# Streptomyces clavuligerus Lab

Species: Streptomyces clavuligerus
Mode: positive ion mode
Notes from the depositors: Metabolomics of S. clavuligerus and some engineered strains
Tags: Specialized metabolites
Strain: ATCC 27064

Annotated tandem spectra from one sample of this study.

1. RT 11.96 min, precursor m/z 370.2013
83.0862 9 C6H11+
93.0706 9 C7H9+
95.0861 17 C7H11+
97.1018 9 C7H13+
100.0400 10 C4H6NO2+
107.0496 49 C7H7O+
107.0864 15 C8H11+
109.1017 16 C8H13+
111.0811 19 C7H11O+
121.1016 10 C9H13+
136.0758 44 C8H10NO+
149.1328 10 C11H17+
162.0557 11 C9H8NO2+
167.1434 8 C11H19O+
171.1171 8 C13H15+ loss of C9H13NO4
204.0668 14 C11H10NO3+ loss of C11H18O
216.0657 37 C12H10NO3+ loss of C10H18O
217.1229 12 C14H17O2+ loss of C8H11NO2
230.0817 21 C13H12NO3+ loss of C9H16O
235.1328 29 C14H19O3+ loss of C8H9NO
242.0814 8 C14H12NO3+ loss of C8H16O
246.1499 13 C15H20NO2+ loss of C7H8O2
248.0553 30
248.1656 16 C15H22NO2+ loss of C7H6O2
282.1135 11 C17H16NO3+ loss of C5H12O
296.1281 14 C18H18NO3+ loss of C4H10O
352.1910 100 C22H26NO3+ loss of H2O
370.2000 24 precursor
Annotation: Composition C22H28NO4+; not identified further.

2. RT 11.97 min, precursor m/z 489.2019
86.0971 3 C5H12N+
123.0422 3
160.0763 4 C10H10NO+
182.0820 4 C9H12NO3+
184.0765 5 C12H10NO+
212.1073 6 C14H14NO+
226.1220 6
236.1074 9 C16H14NO+
238.1240 3 C16H16NO+
249.0794 5
264.1021 68 C17H14NO2+
282.1142 4
305.1292 3 C19H17N2O2+ loss of C9H12O4
306.1124 10 C19H16NO3+ loss of C9H13NO3
347.1396 3 C21H19N2O3+ loss of C7H10O3
348.1176 8
348.1616 3
364.1413 18
365.1497 6 C21H21N2O4+ loss of C7H8O2
388.1414 3
411.1710 4 C26H23N2O3+ loss of C2H6O3
429.1826 5 C26H25N2O4+ loss of C2H4O2
444.3516 5
453.1847 4
454.1674 3
471.1919 53 C28H27N2O5+ loss of H2O
472.1748 11
489.2034 100 precursor
Annotation: Composition C28H29N2O6+; not identified further.

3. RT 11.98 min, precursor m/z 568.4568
71.0859 3
79.0545 2
81.0705 23 C6H9+
84.0814 12 C5H10N+
85.1013 2
95.0860 5 C7H11+
102.0918 50 C5H12NO+
123.1171 37 C9H15+
128.1070 3
311.2944 61 C20H39O2+
328.3203 3
368.3524 100 C23H46NO2+
394.3680 3
568.4570 83 precursor
Annotation: Composition C33H62NO6+; not identified further. Class: Fatty Acyls.

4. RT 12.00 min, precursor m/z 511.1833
93.0704 2 C7H9+
97.0766 2 C5H9N2+
100.0398 3 C4H6NO2+
109.1015 3 C8H13+
121.1015 2 C9H13+
122.0601 3 C7H8NO+
139.0866 6 C7H11N2O+
140.0703 2 C7H10NO2+
144.0286 2 C5H6NO4+
154.0501 2 C7H8NO3+
164.0700 2 C9H10NO2+
183.0766 5 C8H11N2O3+
193.1000 2
251.1795 2 C19H23+
253.1582 2
277.1582 3
279.1747 2 C20H23O+
386.1238 17 C21H19N2NaO4+•
392.2222 2
402.2061 2 C26H28NO3+ loss of C2NNaO3
420.2169 4
438.2265 2
457.2485 4
475.2588 17
483.0693 4
493.1753 3 C28H26N2NaO5+ loss of H2O
493.2696 15
511.1843 100 precursor
Annotation: Composition C28H28N2NaO6+; not identified further. This ion alone may not settle the call.

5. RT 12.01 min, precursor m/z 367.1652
98.0605 2 C5H8NO+
140.0706 2 C7H10NO2+
148.0756 3 C9H10NO+
158.0963 1 C11H12N+
160.0757 24 C10H10NO+
182.0813 9 C9H12NO3+ loss of C12H11NO
184.0757 5 C12H10NO+ loss of C9H13NO3
190.0863 4 C11H12NO2+ loss of C10H11NO2
192.0656 2 C10H10NO3+ loss of C11H13NO
198.0914 1 C13H12NO+ loss of C8H11NO3
210.0914 1 C14H12NO+ loss of C7H11NO3
212.1069 1 C14H14NO+ loss of C7H9NO3
214.1225 2 C14H16NO+ loss of C7H7NO3
226.1226 11 C15H16NO+ loss of C6H7NO3
228.1384 1 C15H18NO+ loss of C6H5NO3
237.1025 1 C15H13N2O+ loss of C6H10O3
238.1225 2 C16H16NO+ loss of C5H7NO3
265.1336 2 C17H17N2O+ loss of C4H6O3
266.1175 8 C17H16NO2+ loss of C4H7NO2
279.1487 2
306.1365 1
307.1439 7 C19H19N2O2+ loss of C2H4O2
321.1597 2 C20H21N2O2+ loss of CH2O2
325.1544 5 C19H21N2O3+ loss of C2H2O
332.1282 2 C21H18NO3+ loss of H2O + NH3
349.1545 15 C21H21N2O3+ loss of H2O
350.1382 4
367.1654 100 precursor
Annotation: Likely formula C21H22N2O4 ([M+H]+, ion C21H23N2O4+).
Chance of each structure for C21H22N2O4 [M+H]+: 0.12 Speradine a, CC(=O)C1=C(O)C2C3C4C(=O)N(C)c5cccc(c54)CC3C(C)(C)N2C1=O | 0.88 other
